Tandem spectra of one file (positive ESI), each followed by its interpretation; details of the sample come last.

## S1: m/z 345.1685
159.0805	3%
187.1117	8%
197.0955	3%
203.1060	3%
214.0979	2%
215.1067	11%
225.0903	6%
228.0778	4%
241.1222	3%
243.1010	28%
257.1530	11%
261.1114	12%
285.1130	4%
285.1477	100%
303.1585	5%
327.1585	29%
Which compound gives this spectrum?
The ion is C20H25O5+. Confidence 0.99. It comes off at 4.2 min.
Peaks: 187.1117: C13H15O+; 215.1067: C14H15O2+; 225.0903: C15H13O2+; 243.1010: C15H15O3+; 257.1530: C17H21O2+ (loss of C3H4O3); 261.1114: C15H17O4+ (loss of C5H8O); 285.1477: C18H21O3+ (loss of C2H4O2); 303.1585: C18H23O4+ (loss of C2H2O); 327.1585: C20H23O4+ (loss of H2O)

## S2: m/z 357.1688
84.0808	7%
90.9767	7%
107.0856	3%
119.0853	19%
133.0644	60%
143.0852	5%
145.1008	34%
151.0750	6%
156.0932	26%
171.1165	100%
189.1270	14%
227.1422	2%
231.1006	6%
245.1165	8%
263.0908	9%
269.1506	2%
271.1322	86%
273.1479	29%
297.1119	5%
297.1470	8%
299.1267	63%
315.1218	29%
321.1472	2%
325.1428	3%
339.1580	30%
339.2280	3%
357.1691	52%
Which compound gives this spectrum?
Ion formula probably C21H25O5+. Confidence 0.69. It comes off at 4.4 min.
Peaks: 119.0853: C9H11+; 133.0644: C9H9O+; 143.0852: C11H11+; 145.1008: C11H13+; 151.0750: C9H11O2+; 156.0932: C12H12+•; 171.1165: C13H15+; 189.1270: C13H17O+; 231.1006: C14H15O3+; 245.1165: C15H17O3+; 263.0908: C14H15O5+ (loss of C7H10); 271.1322: C17H19O3+ (loss of C4H6O2); 273.1479: C17H21O3+ (loss of C4H4O2); 297.1119: C18H17O4+ (loss of C3H8O); 297.1470: C19H21O3+ (loss of C2H4O2); 299.1267: C18H19O4+ (loss of C3H6O); 315.1218: C18H19O5+ (loss of C3H6); 339.1580: C21H23O4+ (loss of H2O); 357.1691: C21H25O5+ (precursor)

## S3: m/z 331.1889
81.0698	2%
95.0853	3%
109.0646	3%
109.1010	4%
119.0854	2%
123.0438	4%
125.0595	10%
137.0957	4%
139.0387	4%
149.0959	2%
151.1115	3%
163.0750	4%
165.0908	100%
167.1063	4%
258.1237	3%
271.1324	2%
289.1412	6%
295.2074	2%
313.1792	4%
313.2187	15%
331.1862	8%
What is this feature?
The ion is C20H27O4+. Confidence 0.99. It comes off at 4.6 min.
Peaks: 123.0438: C7H7O2+; 125.0595: C7H9O2+; 165.0908: C10H13O2+; 167.1063: C10H15O2+; 331.1862: C20H27O4+ (precursor)

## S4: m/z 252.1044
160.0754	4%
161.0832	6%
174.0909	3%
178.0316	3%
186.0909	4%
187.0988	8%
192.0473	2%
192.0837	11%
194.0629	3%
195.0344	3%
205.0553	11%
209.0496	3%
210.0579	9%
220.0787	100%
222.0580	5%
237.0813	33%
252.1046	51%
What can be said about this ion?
Ion C13H18NO2S+, likely [M+H]+ of C13H17NO2S; structure open. Confidence 0.71. It comes off at 4.7 min.
Peaks: 192.0837: C11H14NS+ (loss of C2H4O2); 205.0553: C11H11NOS+•; 210.0579: C10H12NO2S+ (loss of C3H6); 220.0787: C12H14NOS+ (loss of CH4O); 222.0580: C11H12NO2S+ (loss of C2H6); 237.0813: C12H15NO2S+•; 252.1046: C13H18NO2S+ (precursor)

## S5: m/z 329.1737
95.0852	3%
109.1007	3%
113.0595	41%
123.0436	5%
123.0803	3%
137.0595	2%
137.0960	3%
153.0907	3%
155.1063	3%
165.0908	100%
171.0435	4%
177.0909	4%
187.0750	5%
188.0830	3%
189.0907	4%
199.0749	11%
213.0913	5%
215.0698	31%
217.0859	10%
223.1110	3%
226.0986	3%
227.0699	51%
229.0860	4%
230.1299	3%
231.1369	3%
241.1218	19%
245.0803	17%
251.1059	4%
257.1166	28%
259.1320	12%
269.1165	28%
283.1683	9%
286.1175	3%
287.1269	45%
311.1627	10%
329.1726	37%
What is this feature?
The ion is C20H25O4+. Confidence 1.00. It comes off at 4.7 min.
Peaks: 113.0595: C6H9O2+; 123.0436: C7H7O2+; 165.0908: C10H13O2+; 177.0909: C11H13O2+; 187.0750: C12H11O2+; 189.0907: C12H13O2+; 199.0749: C13H11O2+; 213.0913: C14H13O2+; 215.0698: C13H11O3+; 217.0859: C13H13O3+; 227.0699: C14H11O3+; 241.1218: C16H17O2+ (loss of C4H8O2); 245.0803: C14H13O4+ (loss of C6H12); 257.1166: C16H17O3+ (loss of C4H8O); 259.1320: C16H19O3+ (loss of C4H6O); 269.1165: C17H17O3+ (loss of C3H8O); 283.1683: C19H23O2+ (loss of CH2O2); 287.1269: C17H19O4+ (loss of C3H6); 311.1627: C20H23O3+ (loss of H2O); 329.1726: C20H25O4+ (precursor)

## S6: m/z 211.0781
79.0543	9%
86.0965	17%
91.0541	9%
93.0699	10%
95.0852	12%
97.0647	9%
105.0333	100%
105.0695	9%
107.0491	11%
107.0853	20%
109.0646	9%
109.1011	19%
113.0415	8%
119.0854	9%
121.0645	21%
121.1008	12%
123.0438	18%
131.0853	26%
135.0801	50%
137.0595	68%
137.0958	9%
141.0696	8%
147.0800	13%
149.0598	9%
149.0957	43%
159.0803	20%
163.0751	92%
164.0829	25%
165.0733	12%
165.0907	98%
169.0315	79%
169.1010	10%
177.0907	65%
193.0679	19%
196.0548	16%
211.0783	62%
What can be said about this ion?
The ion is best explained as C11H15O2S+. It comes off at 4.8 min.
Peaks: 79.0543: C6H7+; 91.0541: C7H7+; 93.0699: C7H9+; 95.0852: C7H11+; 97.0647: C6H9O+; 105.0333: C7H5O+; 105.0695: C8H9+; 107.0491: C7H7O+; 107.0853: C8H11+; 109.0646: C7H9O+; 109.1011: C8H13+; 113.0415: C6H9S+ (loss of C5H6O2); 119.0854: C9H11+ (loss of C2H4O2S); 121.0645: C8H9O+ (loss of C3H6OS); 121.1008: C9H13+ (loss of C2H2O2S); 123.0438: C7H7O2+ (loss of C4H8S); 131.0853: C10H11+ (loss of CH4O2S); 135.0801: C9H11O+ (loss of C2H4OS); 137.0595: C8H9O2+ (loss of C3H6S); 137.0958: C9H13O+ (loss of C2H2OS); 141.0696: C11H9+ (loss of H6O2S); 147.0800: C10H11O+ (loss of CH4OS); 149.0598: C9H9O2+ (loss of C2H6S); 149.0957: C10H13O+ (loss of CH2OS); 159.0803: C11H11O+ (loss of H4OS); 163.0751: C10H11O2+ (loss of CH4S); 164.0829: C10H12O2+•; 165.0733: C10H13S+ (loss of CH2O2); 165.0907: C10H13O2+ (loss of CH2S); 169.0315: C8H9O2S+ (loss of C3H6); 177.0907: C11H13O2+ (loss of H2S); 193.0679: C11H13OS+ (loss of H2O); 196.0548: C10H12O2S+•; 211.0783: C11H15O2S+ (precursor)

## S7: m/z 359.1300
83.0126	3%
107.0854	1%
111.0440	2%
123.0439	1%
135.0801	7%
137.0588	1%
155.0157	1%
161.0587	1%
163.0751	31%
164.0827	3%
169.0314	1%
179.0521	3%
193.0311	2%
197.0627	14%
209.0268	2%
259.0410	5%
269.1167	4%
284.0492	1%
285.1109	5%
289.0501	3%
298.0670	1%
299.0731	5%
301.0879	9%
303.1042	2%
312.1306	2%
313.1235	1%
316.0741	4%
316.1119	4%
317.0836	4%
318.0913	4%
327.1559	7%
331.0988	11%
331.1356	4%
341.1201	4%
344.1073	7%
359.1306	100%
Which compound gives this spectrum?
Formula only (level 4): ion C20H23O4S+; adduct uncertain. It comes off at 5.0 min.
Peaks: 83.0126: C4H3O2+; 111.0440: C6H7O2+; 123.0439: C7H7O2+; 135.0801: C9H11O+; 137.0588: C8H9O2+; 163.0751: C10H11O2+; 164.0827: C10H12O2+•; 179.0521: C10H11OS+; 193.0311: C10H9O2S+; 197.0627: C10H13O2S+; 209.0268: C10H9O3S+; 259.0410: C14H11O3S+; 269.1167: C17H17O3+ (loss of C3H6OS); 285.1109: C17H17O4+ (loss of C3H6S); 299.0731: C17H15O3S+ (loss of C3H8O); 301.0879: C17H17O3S+ (loss of C3H6O); 303.1042: C17H19O3S+ (loss of C3H4O); 316.1119: C18H20O3S+•; 317.0836: C17H17O4S+ (loss of C3H6); 318.0913: C17H18O4S+•; 331.0988: C18H19O4S+ (loss of C2H4); 331.1356: C19H23O3S+ (loss of CO); 341.1201: C20H21O3S+ (loss of H2O); 344.1073: C19H20O4S+•; 359.1306: C20H23O4S+ (precursor)

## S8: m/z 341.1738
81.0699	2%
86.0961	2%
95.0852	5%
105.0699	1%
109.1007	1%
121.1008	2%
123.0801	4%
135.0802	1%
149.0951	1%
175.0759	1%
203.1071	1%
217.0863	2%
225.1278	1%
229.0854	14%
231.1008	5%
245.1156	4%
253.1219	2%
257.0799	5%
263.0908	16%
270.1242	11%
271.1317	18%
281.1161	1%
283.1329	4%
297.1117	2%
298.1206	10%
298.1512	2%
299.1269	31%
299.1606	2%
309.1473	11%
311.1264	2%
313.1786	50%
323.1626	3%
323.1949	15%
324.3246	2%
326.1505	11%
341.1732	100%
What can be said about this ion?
The ion is C21H25O4+. Confidence 1.00. It comes off at 5.1 min.
Peaks: 81.0699: C6H9+; 95.0852: C7H11+; 123.0801: C8H11O+; 229.0854: C14H13O3+; 231.1008: C14H15O3+; 253.1219: C17H17O2+ (loss of C4H8O2); 257.0799: C15H13O4+ (loss of C6H12); 270.1242: C17H18O3+•; 271.1317: C17H19O3+ (loss of C4H6O); 283.1329: C18H19O3+ (loss of C3H6O); 297.1117: C18H17O4+ (loss of C3H8); 299.1269: C18H19O4+ (loss of C3H6); 309.1473: C20H21O3+ (loss of CH4O); 311.1264: C19H19O4+ (loss of C2H6); 313.1786: C20H25O3+ (loss of CO); 323.1626: C21H23O3+ (loss of H2O); 326.1505: C20H22O4+•; 341.1732: C21H25O4+ (precursor)

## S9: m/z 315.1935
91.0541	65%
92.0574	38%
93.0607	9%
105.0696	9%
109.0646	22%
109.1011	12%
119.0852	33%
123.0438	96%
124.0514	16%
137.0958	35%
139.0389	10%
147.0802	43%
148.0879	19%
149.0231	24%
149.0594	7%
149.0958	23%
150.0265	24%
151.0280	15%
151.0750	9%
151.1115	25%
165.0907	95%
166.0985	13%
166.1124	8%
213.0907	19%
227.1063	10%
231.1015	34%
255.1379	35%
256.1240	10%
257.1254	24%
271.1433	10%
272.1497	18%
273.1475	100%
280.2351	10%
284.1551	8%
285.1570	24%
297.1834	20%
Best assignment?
Ion C20H27O3+, likely [M+H]+ of C20H26O3; structure open. Confidence 0.92. It comes off at 5.4 min.
Peaks: 91.0541: C7H7+; 105.0696: C8H9+; 109.0646: C7H9O+; 109.1011: C8H13+; 119.0852: C9H11+; 123.0438: C7H7O2+; 124.0514: C7H8O2+•; 137.0958: C9H13O+; 139.0389: C7H7O3+; 147.0802: C10H11O+; 148.0879: C10H12O+•; 149.0231: C8H5O3+; 149.0594: C9H9O2+; 149.0958: C10H13O+; 151.0750: C9H11O2+; 151.1115: C10H15O+; 165.0907: C10H13O2+; 166.0985: C10H14O2+•; 213.0907: C14H13O2+; 227.1063: C15H15O2+ (loss of C5H12O); 231.1015: C14H15O3+ (loss of C6H12); 255.1379: C17H19O2+ (loss of C3H8O); 273.1475: C17H21O3+ (loss of C3H6); 297.1834: C20H25O2+ (loss of H2O)
Structure candidates for C20H26O3 [M+H]+, most likely first: Cc1cc(O)c(C(C)C)cc1Oc1cc(C(C)C)c(O)cc1C: 15%; Cc1cc(O)cc(C(C)C)c1Oc1c(C)cc(O)cc1C(C)C: 5%; other: 80%

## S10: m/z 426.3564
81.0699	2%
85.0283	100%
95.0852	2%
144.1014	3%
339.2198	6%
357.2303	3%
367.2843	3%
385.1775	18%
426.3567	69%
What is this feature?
[M+H]+ of CAR 18:1, C25H47NO4 (rule-based lipid annotation). It comes off at 5.6 min.
Peaks: 85.0283: C4H5O2+; 426.3567: C25H48NO4+ (precursor)

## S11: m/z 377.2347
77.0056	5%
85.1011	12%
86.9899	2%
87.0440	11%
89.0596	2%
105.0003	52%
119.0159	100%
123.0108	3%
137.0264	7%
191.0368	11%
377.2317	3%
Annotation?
Ion C19H37O5S+, likely [M+H]+ of C19H36O5S; structure open. Class: Carboxylic acids and derivatives. Confidence 0.92. It comes off at 5.8 min.
Peaks: 77.0056: C2H5OS+; 85.1011: C6H13+; 87.0440: C4H7O2+; 105.0003: C3H5O2S+; 119.0159: C4H7O2S+; 137.0264: C4H9O3S+; 191.0368: C7H11O4S+; 377.2317: C19H37O5S+ (precursor)

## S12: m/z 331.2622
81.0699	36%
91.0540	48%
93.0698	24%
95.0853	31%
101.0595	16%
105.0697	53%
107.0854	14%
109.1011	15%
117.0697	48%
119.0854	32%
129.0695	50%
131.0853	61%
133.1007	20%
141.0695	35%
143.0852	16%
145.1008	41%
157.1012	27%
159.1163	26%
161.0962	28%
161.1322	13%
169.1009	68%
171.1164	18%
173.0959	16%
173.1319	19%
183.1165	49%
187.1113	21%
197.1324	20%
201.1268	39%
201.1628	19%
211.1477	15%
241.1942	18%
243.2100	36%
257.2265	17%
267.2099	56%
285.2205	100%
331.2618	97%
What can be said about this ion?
The ion is C22H35O2+. Confidence 1.00. It comes off at 6.2 min.
Peaks: 81.0699: C6H9+; 91.0540: C7H7+; 93.0698: C7H9+; 95.0853: C7H11+; 101.0595: C5H9O2+; 105.0697: C8H9+; 107.0854: C8H11+; 109.1011: C8H13+; 117.0697: C9H9+; 119.0854: C9H11+; 129.0695: C10H9+; 131.0853: C10H11+; 133.1007: C10H13+; 141.0695: C11H9+; 143.0852: C11H11+; 145.1008: C11H13+; 157.1012: C12H13+; 159.1163: C12H15+; 161.0962: C11H13O+; 161.1322: C12H17+; 169.1009: C13H13+; 171.1164: C13H15+; 173.0959: C12H13O+; 173.1319: C13H17+; 187.1113: C13H15O+; 201.1268: C14H17O+; 201.1628: C15H21+; 241.1942: C18H25+ (loss of C4H10O2); 243.2100: C18H27+ (loss of C4H8O2); 257.2265: C19H29+ (loss of C3H6O2); 267.2099: C20H27+ (loss of C2H8O2); 285.2205: C20H29O+ (loss of C2H6O); 331.2618: C22H35O2+ (precursor)

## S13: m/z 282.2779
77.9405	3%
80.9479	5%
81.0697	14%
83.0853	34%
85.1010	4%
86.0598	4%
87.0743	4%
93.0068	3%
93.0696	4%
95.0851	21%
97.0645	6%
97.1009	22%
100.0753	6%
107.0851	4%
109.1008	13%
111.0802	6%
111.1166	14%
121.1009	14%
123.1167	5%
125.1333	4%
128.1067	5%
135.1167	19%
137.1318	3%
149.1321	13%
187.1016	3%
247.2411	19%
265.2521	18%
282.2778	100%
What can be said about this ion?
The ion is C18H36NO+. Class: Fatty Acyls. Confidence 1.00. It comes off at 6.4 min.
Peaks: 81.0697: C6H9+; 83.0853: C6H11+; 85.1010: C6H13+; 86.0598: C4H8NO+; 93.0696: C7H9+; 95.0851: C7H11+; 97.0645: C6H9O+; 97.1009: C7H13+; 100.0753: C5H10NO+; 107.0851: C8H11+; 109.1008: C8H13+; 111.0802: C7H11O+; 111.1166: C8H15+; 121.1009: C9H13+; 123.1167: C9H15+; 128.1067: C7H14NO+; 135.1167: C10H15+; 137.1318: C10H17+; 149.1321: C11H17+; 247.2411: C18H31+ (loss of H2O + NH3); 265.2521: C18H33O+ (loss of NH3); 282.2778: C18H36NO+ (precursor)

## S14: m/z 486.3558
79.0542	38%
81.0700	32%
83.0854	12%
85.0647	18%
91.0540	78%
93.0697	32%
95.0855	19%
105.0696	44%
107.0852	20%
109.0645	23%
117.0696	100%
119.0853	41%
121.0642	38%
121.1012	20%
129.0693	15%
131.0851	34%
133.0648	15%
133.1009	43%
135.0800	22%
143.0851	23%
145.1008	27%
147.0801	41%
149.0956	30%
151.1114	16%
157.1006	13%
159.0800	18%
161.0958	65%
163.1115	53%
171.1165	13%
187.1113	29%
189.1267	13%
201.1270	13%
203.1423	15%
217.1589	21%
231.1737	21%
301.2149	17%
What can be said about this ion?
Ion formula probably C30H48NO4+. Confidence 0.74. It comes off at 6.8 min.
Peaks: 79.0542: C6H7+; 81.0700: C6H9+; 83.0854: C6H11+; 85.0647: C5H9O+; 91.0540: C7H7+; 93.0697: C7H9+; 95.0855: C7H11+; 105.0696: C8H9+; 107.0852: C8H11+; 109.0645: C7H9O+; 117.0696: C9H9+; 119.0853: C9H11+; 121.0642: C8H9O+; 121.1012: C9H13+; 129.0693: C10H9+; 131.0851: C10H11+; 133.0648: C9H9O+; 133.1009: C10H13+; 135.0800: C9H11O+; 143.0851: C11H11+; 145.1008: C11H13+; 147.0801: C10H11O+; 149.0956: C10H13O+; 151.1114: C10H15O+; 157.1006: C12H13+; 159.0800: C11H11O+; 161.0958: C11H13O+; 163.1115: C11H15O+; 171.1165: C13H15+; 187.1113: C13H15O+; 189.1267: C13H17O+; 201.1270: C14H17O+; 203.1423: C14H19O+; 217.1589: C15H21O+; 231.1737: C16H23O+; 301.2149: C20H29O2+

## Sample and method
Organism or sample type: Homo sapiens
MS platform: Q Exactive
This injection: method: C18 reverse phase, ESI positive, Q Exactive; clinical group: no disease reported; material: tooth powder; extract: methanol-water (1:1)
Data set: phase2 1000 teeth
